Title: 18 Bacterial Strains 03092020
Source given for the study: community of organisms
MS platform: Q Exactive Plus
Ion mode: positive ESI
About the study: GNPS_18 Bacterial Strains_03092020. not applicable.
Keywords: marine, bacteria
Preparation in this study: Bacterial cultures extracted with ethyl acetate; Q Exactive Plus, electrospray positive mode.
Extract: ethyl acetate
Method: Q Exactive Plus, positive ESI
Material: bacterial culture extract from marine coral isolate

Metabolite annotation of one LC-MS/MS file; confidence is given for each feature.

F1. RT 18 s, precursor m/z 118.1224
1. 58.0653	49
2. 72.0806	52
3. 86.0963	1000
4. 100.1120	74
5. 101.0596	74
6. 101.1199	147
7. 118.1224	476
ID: The ion is C6H16NO+.
Candidates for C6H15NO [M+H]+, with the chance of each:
  N,N-diethylethanamine oxide, CC[N+]([O-])(CC)CC (0.11)
  something else (0.89)
Fragment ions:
  118.1224: C6H16NO+ (precursor)
  100.1120: C6H14N+
  86.0963: C5H12N+
  72.0806: C4H10N+
  58.0653: C3H8N+

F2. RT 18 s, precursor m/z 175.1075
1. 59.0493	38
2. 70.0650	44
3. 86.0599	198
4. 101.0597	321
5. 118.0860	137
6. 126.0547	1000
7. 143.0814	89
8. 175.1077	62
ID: The ion is C7H15N2O3+.
Fragment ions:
  175.1077: C7H15N2O3+ (precursor)
  143.0814: C6H11N2O2+
  126.0547: C6H8NO2+
  118.0860: C5H12NO2+
  101.0597: C5H9O2+
  86.0599: C4H8NO+
  70.0650: C4H8N+

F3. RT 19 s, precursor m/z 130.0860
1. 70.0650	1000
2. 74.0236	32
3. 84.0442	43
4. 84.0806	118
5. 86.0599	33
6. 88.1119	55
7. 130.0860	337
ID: C6H12NO2+; most likely C6H11NO2 as [M+H]+. No structure assigned.
Fragment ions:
  130.0860: C6H12NO2+ (precursor)
  84.0806: C5H10N+
  84.0442: C4H6NO+
  70.0650: C4H8N+

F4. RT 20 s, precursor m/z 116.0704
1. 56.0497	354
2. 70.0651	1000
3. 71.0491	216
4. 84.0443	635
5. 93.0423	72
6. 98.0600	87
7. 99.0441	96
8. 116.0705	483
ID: The ion is C5H10NO2+. Class: Carboxylic acids and derivatives.
Fragment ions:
  116.0705: C5H10NO2+ (precursor)
  99.0441: C5H7O2+
  98.0600: C5H8NO+
  84.0443: C4H6NO+
  71.0491: C4H7O+
  70.0651: C4H8N+
  56.0497: C3H6N+

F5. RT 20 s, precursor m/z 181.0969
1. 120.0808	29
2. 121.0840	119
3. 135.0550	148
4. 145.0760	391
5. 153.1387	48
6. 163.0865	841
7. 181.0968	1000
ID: The ion is C9H13N2O2+.
Fragment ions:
  181.0968: C9H13N2O2+ (precursor)
  163.0865: C9H11N2O+
  145.0760: C9H9N2+
  135.0550: C7H7N2O+

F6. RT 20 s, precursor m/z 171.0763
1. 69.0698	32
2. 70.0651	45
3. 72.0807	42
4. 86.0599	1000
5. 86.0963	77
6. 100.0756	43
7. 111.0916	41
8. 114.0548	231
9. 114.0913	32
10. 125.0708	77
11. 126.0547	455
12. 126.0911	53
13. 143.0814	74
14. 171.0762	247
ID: The ion is C7H11N2O3+.
Fragment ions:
  171.0762: C7H11N2O3+ (precursor)
  143.0814: C6H11N2O2+
  126.0547: C6H8NO2+
  125.0708: C6H9N2O+
  114.0548: C5H8NO2+
  100.0756: C5H10NO+
  86.0599: C4H8NO+
  72.0807: C4H10N+
  70.0651: C4H8N+

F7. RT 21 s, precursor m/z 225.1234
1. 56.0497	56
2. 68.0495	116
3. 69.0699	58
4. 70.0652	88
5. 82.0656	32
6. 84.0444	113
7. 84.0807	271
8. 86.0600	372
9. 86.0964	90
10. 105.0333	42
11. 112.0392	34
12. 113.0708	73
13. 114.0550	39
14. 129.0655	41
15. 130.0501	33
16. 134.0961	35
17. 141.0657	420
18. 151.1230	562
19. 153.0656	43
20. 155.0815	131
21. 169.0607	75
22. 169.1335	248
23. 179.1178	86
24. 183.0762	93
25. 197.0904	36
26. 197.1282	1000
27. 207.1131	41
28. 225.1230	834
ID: The ion is C11H17N2O3+. Class: Carboxylic acids and derivatives.
Fragment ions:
  225.1230: C11H17N2O3+ (precursor)
  207.1131: C11H15N2O2+
  197.1282: C10H17N2O2+
  183.0762: C8H11N2O3+
  179.1178: C10H15N2O+
  169.1335: C9H17N2O+
  169.0607: C7H9N2O3+
  155.0815: C7H11N2O2+
  153.0656: C7H9N2O2+
  151.1230: C9H15N2+
  141.0657: C6H9N2O2+
  129.0655: C5H9N2O2+
  113.0708: C5H9N2O+
  105.0333: C7H5O+
  86.0964: C5H12N+
  86.0600: C4H8NO+
  84.0807: C5H10N+
  84.0444: C4H6NO+
  70.0652: C4H8N+
  69.0699: C5H9+
  68.0495: C4H6N+
  56.0497: C3H6N+

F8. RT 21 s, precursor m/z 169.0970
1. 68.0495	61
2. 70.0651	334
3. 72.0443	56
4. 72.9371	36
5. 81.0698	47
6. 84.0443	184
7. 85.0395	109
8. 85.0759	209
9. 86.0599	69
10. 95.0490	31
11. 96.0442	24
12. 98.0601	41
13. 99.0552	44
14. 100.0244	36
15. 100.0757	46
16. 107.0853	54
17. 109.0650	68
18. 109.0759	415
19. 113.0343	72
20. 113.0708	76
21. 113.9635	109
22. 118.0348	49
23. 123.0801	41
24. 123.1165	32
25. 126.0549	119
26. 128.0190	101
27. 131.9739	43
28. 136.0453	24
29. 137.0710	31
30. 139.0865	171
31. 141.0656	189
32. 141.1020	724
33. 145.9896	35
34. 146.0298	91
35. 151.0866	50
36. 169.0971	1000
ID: The ion is C8H13N2O2+.
Fragment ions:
  169.0971: C8H13N2O2+ (precursor)
  151.0866: C8H11N2O+
  141.1020: C7H13N2O+
  141.0656: C6H9N2O2+
  139.0865: C7H11N2O+
  137.0710: C7H9N2O+
  126.0549: C6H8NO2+
  113.0708: C5H9N2O+
  113.0343: C4H5N2O2+
  109.0759: C6H9N2+
  109.0650: C7H9O+
  100.0757: C5H10NO+
  99.0552: C4H7N2O+
  98.0601: C5H8NO+
  95.0490: C6H7O+
  86.0599: C4H8NO+
  85.0759: C4H9N2+
  85.0395: C3H5N2O+
  84.0443: C4H6NO+
  81.0698: C6H9+
  72.0443: C3H6NO+
  70.0651: C4H8N+
  68.0495: C4H6N+

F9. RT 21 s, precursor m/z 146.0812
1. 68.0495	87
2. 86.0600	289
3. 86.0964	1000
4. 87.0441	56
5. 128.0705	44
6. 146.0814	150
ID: C6H12NO3+; most likely C6H11NO3 as [M+H]+. No structure assigned.
Fragment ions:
  146.0814: C6H12NO3+ (precursor)
  128.0705: C6H10NO2+
  87.0441: C4H7O2+
  86.0600: C4H8NO+
  68.0495: C4H6N+

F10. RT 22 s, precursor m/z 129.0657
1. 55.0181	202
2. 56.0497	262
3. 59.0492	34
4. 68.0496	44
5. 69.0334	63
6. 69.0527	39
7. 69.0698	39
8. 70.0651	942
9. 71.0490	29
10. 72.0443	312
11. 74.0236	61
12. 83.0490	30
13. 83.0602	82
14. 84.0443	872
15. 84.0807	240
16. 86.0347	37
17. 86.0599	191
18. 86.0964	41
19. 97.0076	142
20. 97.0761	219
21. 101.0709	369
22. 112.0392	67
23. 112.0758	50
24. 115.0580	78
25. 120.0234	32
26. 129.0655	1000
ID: The ion is C5H9N2O2+.
Fragment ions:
  129.0655: C5H9N2O2+ (precursor)
  112.0392: C5H6NO2+
  101.0709: C4H9N2O+
  86.0599: C4H8NO+
  84.0443: C4H6NO+
  83.0602: C4H7N2+
  74.0236: C2H4NO2+
  72.0443: C3H6NO+
  70.0651: C4H8N+
  69.0334: C4H5O+
  68.0496: C4H6N+
  56.0497: C3H6N+
  55.0181: C3H3O+

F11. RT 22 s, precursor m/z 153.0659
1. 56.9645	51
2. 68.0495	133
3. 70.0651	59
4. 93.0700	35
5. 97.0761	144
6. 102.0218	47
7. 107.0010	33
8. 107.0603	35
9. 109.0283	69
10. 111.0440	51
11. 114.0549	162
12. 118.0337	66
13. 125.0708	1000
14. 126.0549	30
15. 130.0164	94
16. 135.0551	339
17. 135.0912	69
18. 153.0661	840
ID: The ion is C7H9N2O2+.
Fragment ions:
  153.0661: C7H9N2O2+ (precursor)
  135.0551: C7H7N2O+
  125.0708: C6H9N2O+
  114.0549: C5H8NO2+
  111.0440: C6H7O2+
  109.0283: C6H5O2+
  97.0761: C5H9N2+
  70.0651: C4H8N+
  68.0495: C4H6N+

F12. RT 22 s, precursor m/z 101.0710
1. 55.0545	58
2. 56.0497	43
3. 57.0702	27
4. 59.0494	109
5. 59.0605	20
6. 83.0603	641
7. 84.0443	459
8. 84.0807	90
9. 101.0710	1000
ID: The ion is C4H9N2O+.
Fragment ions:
  101.0710: C4H9N2O+ (precursor)
  84.0443: C4H6NO+
  83.0603: C4H7N2+
  59.0494: C3H7O+
  56.0497: C3H6N+

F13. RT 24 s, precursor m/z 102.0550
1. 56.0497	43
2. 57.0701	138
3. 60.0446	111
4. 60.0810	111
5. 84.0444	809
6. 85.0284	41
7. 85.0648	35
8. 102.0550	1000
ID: The ion is C4H8NO2+.
Candidates, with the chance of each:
  .gamma.-Amino-.beta.-hydroxybutyric acid, NCC(O)CC(=O)O as [M+H-H2O]+ (0.30)
  O=C1CC(O)CN1 as [M+H]+ (0.06)
  something else (0.64)
Fragment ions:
  102.0550: C4H8NO2+ (precursor)
  85.0284: C4H5O2+
  84.0444: C4H6NO+
  60.0446: C2H6NO+
  56.0497: C3H6N+

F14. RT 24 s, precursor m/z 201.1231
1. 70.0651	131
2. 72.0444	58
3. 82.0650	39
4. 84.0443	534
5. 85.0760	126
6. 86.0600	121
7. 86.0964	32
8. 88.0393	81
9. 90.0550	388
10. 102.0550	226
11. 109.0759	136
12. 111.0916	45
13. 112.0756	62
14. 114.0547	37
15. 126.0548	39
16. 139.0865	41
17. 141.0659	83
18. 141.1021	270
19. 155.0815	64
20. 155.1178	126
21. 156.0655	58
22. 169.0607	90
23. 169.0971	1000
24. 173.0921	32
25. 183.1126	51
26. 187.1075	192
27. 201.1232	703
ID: Tentative composition C9H17N2O3+.
Fragment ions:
  201.1232: C9H17N2O3+ (precursor)
  187.1075: C8H15N2O3+
  183.1126: C9H15N2O2+
  169.0971: C8H13N2O2+
  156.0655: C7H10NO3+
  155.1178: C8H15N2O+
  155.0815: C7H11N2O2+
  141.1021: C7H13N2O+
  141.0659: C6H9N2O2+
  139.0865: C7H11N2O+
  112.0756: C6H10NO+
  111.0916: C6H11N2+
  109.0759: C6H9N2+
  102.0550: C4H8NO2+
  90.0550: C3H8NO2+
  88.0393: C3H6NO2+
  86.0600: C4H8NO+
  85.0760: C4H9N2+
  84.0443: C4H6NO+
  72.0444: C3H6NO+
  70.0651: C4H8N+

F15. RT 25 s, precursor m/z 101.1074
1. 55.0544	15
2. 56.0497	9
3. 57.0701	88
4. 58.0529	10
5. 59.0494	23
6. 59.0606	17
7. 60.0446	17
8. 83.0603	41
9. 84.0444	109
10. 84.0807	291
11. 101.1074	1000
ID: C5H13N2+; most likely C5H12N2 as [M+H]+. No structure assigned. Class: Organonitrogen compounds.
Candidates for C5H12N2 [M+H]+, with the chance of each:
  3-methylbutanimidamide, CC(C)CC(=N)N (0.06)
  pentanimidamide, CCCCC(=N)N (0.06)
  something else (0.88)
Fragment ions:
  101.1074: C5H13N2+ (precursor)
  84.0807: C5H10N+
  59.0606: C2H7N2+
  57.0701: C4H9+
  55.0544: C4H7+

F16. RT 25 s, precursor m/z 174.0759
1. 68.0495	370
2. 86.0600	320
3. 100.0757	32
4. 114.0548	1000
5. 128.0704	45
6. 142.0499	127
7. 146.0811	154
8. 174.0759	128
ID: The ion is C7H12NO4+. Class: Carboxylic acids and derivatives.
Fragment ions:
  174.0759: C7H12NO4+ (precursor)
  146.0811: C6H12NO3+
  142.0499: C6H8NO3+
  128.0704: C6H10NO2+
  114.0548: C5H8NO2+
  86.0600: C4H8NO+
  68.0495: C4H6N+

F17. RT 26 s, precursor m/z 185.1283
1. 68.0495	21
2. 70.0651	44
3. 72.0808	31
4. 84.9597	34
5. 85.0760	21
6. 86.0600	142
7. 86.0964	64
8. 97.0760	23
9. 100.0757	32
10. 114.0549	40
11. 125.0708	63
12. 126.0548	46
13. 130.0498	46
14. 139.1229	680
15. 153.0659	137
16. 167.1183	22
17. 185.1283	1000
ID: Tentative composition C9H17N2O2+.
Fragment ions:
  185.1283: C9H17N2O2+ (precursor)
  139.1229: C8H15N2+
  126.0548: C6H8NO2+
  125.0708: C6H9N2O+
  114.0549: C5H8NO2+
  100.0757: C5H10NO+
  86.0964: C5H12N+
  86.0600: C4H8NO+
  72.0808: C4H10N+
  70.0651: C4H8N+

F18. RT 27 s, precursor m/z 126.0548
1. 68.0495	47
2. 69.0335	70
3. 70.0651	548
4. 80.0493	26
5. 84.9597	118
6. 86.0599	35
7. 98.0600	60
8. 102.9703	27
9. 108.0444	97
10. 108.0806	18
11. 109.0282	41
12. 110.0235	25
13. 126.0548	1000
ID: The ion is C6H8NO2+.
Fragment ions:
  126.0548: C6H8NO2+ (precursor)
  110.0235: C5H4NO2+
  109.0282: C6H5O2+
  108.0444: C6H6NO+
  98.0600: C5H8NO+
  80.0493: C5H6N+
  70.0651: C4H8N+
  69.0335: C4H5O+
  68.0495: C4H6N+
